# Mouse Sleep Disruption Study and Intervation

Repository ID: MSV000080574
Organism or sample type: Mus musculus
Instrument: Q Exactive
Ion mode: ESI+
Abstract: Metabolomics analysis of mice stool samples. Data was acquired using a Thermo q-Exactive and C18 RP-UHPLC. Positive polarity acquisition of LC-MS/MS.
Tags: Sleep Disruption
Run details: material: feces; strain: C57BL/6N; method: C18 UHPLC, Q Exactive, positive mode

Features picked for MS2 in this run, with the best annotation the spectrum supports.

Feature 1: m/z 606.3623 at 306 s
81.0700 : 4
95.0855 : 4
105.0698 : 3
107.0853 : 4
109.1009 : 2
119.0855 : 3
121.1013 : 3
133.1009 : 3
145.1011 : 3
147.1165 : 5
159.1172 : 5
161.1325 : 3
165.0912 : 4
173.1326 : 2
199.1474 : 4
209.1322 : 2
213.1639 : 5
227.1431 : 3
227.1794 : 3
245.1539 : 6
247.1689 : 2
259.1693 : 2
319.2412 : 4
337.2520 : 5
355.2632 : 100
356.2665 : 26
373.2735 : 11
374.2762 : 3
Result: Unknown.

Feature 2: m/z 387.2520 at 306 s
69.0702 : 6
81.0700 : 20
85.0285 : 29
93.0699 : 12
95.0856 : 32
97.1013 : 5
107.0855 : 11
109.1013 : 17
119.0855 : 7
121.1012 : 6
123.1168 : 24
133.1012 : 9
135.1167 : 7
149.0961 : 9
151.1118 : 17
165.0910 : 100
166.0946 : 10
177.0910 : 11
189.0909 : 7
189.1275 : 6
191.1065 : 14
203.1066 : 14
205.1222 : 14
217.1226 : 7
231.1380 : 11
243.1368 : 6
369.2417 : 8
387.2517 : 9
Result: Composition C24H35O4+; not identified further. (p = 1.00).
Annotated peaks: 387.2517 C24H35O4+ precursor; 369.2417 C24H33O3+ loss of H2O; 243.1368 C16H19O2+; 231.1380 C15H19O2+; 217.1226 C14H17O2+; 205.1222 C13H17O2+; 203.1066 C13H15O2+; 191.1065 C12H15O2+; 189.1275 C13H17O+; 189.0909 C12H13O2+; 177.0910 C11H13O2+; 165.0910 C10H13O2+; 151.1118 C10H15O+; 149.0961 C10H13O+; 135.1167 C10H15+; 133.1012 C10H13+; 123.1168 C9H15+; 121.1012 C9H13+; 119.0855 C9H11+; 109.1013 C8H13+; 107.0855 C8H11+; 97.1013 C7H13+; 95.0856 C7H11+; 93.0699 C7H9+; 85.0285 C4H5O2+; 81.0700 C6H9+; 69.0702 C5H9+

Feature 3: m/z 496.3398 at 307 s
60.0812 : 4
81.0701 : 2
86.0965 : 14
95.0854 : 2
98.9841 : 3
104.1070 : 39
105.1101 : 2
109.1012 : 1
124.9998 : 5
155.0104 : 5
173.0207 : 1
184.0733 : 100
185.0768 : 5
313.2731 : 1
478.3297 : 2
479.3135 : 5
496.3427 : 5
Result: LPC 16:0, C24H50NO7P, [M+H]+; lysophosphatidylcholine by its class-specific fragments.
Annotated peaks: 496.3427 C24H51NO7P+ precursor; 479.3135 C24H48O7P+ loss of NH3; 184.0733 C5H15NO4P+; 155.0104 C3H8O5P+; 124.9998 C2H6O4P+; 104.1070 C5H14NO+; 86.0965 C5H12N+

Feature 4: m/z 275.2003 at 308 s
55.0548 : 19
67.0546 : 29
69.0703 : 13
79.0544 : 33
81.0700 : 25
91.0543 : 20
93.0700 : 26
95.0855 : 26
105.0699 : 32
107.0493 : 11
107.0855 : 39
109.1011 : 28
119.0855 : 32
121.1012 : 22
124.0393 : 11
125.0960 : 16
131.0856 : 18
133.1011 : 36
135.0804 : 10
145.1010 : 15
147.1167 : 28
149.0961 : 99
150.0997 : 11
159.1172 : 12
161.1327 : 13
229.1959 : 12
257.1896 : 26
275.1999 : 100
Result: Composition C18H27O2+; not identified further. Possibly formed in the source. (p = 1.00).
Annotated peaks: 275.1999 C18H27O2+ precursor; 257.1896 C18H25O+ loss of H2O; 229.1959 C17H25+ loss of CH2O2; 161.1327 C12H17+; 159.1172 C12H15+; 149.0961 C10H13O+; 147.1167 C11H15+; 145.1010 C11H13+; 135.0804 C9H11O+; 133.1011 C10H13+; 131.0856 C10H11+; 125.0960 C8H13O+; 121.1012 C9H13+; 119.0855 C9H11+; 109.1011 C8H13+; 107.0855 C8H11+; 107.0493 C7H7O+; 105.0699 C8H9+; 95.0855 C7H11+; 93.0700 C7H9+; 91.0543 C7H7+; 81.0700 C6H9+; 79.0544 C6H7+; 69.0703 C5H9+; 67.0546 C5H7+; 55.0548 C4H7+

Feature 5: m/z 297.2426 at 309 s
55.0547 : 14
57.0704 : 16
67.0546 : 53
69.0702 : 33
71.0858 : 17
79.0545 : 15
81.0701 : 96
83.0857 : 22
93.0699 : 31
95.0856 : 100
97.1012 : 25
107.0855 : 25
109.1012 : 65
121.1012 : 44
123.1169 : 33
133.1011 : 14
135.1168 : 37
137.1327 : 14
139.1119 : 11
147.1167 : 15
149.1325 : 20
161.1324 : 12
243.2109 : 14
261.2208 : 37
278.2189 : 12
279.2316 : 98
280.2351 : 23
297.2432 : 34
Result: Composition C18H33O3+; not identified further. (p = 1.00).
Annotated peaks: 297.2432 C18H33O3+ precursor; 279.2316 C18H31O2+ loss of H2O; 261.2208 C18H29O+ loss of 2 H2O; 243.2109 C18H27+ loss of 3 H2O; 161.1324 C12H17+; 149.1325 C11H17+; 147.1167 C11H15+; 139.1119 C9H15O+; 137.1327 C10H17+; 135.1168 C10H15+; 133.1011 C10H13+; 123.1169 C9H15+; 121.1012 C9H13+; 109.1012 C8H13+; 107.0855 C8H11+; 97.1012 C7H13+; 95.0856 C7H11+; 93.0699 C7H9+; 83.0857 C6H11+; 81.0701 C6H9+; 79.0545 C6H7+; 71.0858 C5H11+; 69.0702 C5H9+; 67.0546 C5H7+; 57.0704 C4H9+; 55.0547 C4H7+

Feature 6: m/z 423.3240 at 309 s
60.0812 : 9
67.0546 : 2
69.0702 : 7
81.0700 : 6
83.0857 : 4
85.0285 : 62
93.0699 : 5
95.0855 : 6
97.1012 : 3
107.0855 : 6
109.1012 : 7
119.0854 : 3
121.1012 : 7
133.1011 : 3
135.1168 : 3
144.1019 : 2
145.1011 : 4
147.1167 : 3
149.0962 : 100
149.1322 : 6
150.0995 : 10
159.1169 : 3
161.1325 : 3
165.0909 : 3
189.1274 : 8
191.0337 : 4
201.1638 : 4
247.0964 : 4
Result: Composition C29H43O2+; not identified further. (p = 0.99).
Annotated peaks: 189.1274 C13H17O+; 149.1322 C11H17+; 149.0962 C10H13O+; 145.1011 C11H13+; 121.1012 C9H13+; 109.1012 C8H13+; 107.0855 C8H11+; 95.0855 C7H11+; 93.0699 C7H9+; 85.0285 C4H5O2+; 81.0700 C6H9+; 69.0702 C5H9+
